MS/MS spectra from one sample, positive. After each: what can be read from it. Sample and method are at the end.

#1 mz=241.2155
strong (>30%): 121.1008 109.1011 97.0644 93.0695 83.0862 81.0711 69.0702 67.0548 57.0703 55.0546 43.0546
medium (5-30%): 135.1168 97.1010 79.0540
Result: Ion formula C15H29O2+; adduct and structure open. Estimated probability 0.99.

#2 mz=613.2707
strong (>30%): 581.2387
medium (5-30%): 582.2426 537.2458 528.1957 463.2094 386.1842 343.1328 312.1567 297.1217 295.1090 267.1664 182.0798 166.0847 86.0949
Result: Not annotated.

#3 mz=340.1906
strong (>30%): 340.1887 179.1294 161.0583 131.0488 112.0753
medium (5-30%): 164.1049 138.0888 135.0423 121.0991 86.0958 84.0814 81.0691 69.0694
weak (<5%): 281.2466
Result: Peaks explained: 131.0488 C9H7O+, 112.0753 C6H10NO+, 86.0958 C5H12N+, 84.0814 C5H10N+, 81.0691 C6H9+, 69.0694 C5H9+. Ion formula C21H26NO3+; adduct and structure open. Class: Benzodioxoles. Estimated probability 0.99.

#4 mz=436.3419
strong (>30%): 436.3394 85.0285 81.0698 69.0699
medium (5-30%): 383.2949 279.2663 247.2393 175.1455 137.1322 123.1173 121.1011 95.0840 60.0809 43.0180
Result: Ion formula C26H46NO4+; adduct and structure open. Estimated probability 0.98.

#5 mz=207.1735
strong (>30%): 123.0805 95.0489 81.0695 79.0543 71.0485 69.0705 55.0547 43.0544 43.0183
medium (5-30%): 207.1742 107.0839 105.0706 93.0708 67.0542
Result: Fragments: 95.0489 C6H7O+, 81.0695 C6H9+, 43.0544 C3H7+, 43.0183 C2H3O+. Ion formula C14H23O+; adduct and structure open. Estimated probability 0.93.

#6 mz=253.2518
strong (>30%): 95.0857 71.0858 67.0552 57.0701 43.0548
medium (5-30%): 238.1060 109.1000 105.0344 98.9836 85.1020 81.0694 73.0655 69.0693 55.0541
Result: Ion formula C17H33O+; adduct and structure open. Estimated probability 1.00.

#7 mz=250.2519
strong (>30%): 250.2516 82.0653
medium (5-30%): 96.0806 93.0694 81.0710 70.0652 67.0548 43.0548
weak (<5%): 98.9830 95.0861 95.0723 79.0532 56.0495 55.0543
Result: Ion formula C17H32N+; adduct and structure open. Estimated probability 0.98.

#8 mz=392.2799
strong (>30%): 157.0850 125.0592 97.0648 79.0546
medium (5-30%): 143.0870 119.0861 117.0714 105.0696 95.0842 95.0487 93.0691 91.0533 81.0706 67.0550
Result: Fragment formulas: 157.0850 C8H13O3+, 125.0592 C7H9O2+, 97.0648 C6H9O+, 79.0546 C6H7+. Ion formula C23H38NO4+; adduct and structure open. Estimated probability 0.91.

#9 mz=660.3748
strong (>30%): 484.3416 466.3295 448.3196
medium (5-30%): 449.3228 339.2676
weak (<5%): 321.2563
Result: Likely formula C36H53NO10 ([M+H]+, ion C36H54NO10+). Class: Steroids and steroid derivatives. Estimated probability 0.92.

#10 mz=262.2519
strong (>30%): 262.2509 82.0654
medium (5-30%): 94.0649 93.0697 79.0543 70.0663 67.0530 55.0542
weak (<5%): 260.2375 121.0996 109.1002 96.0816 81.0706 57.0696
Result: Ion formula C18H32N+; adduct and structure open. Estimated probability 0.97.

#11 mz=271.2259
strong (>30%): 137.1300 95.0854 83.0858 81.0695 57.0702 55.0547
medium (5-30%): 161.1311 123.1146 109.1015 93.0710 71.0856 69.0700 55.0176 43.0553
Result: Ion formula probably C16H31O3+. Estimated probability 0.83.

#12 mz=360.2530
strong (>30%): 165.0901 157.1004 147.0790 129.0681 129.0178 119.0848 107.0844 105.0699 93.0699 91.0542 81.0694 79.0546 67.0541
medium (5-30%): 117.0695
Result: Fragment formulas: 119.0848 C9H11+, 105.0699 C8H9+, 91.0542 C7H7+. Ion formula C22H34NO3+; adduct and structure open. Estimated probability 0.99.

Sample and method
Organism: Homo sapiens
Instrument: 6545 Q-TOF LC/MS
Data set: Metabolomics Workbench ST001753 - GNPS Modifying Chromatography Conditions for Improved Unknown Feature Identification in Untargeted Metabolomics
Keywords: GNPS
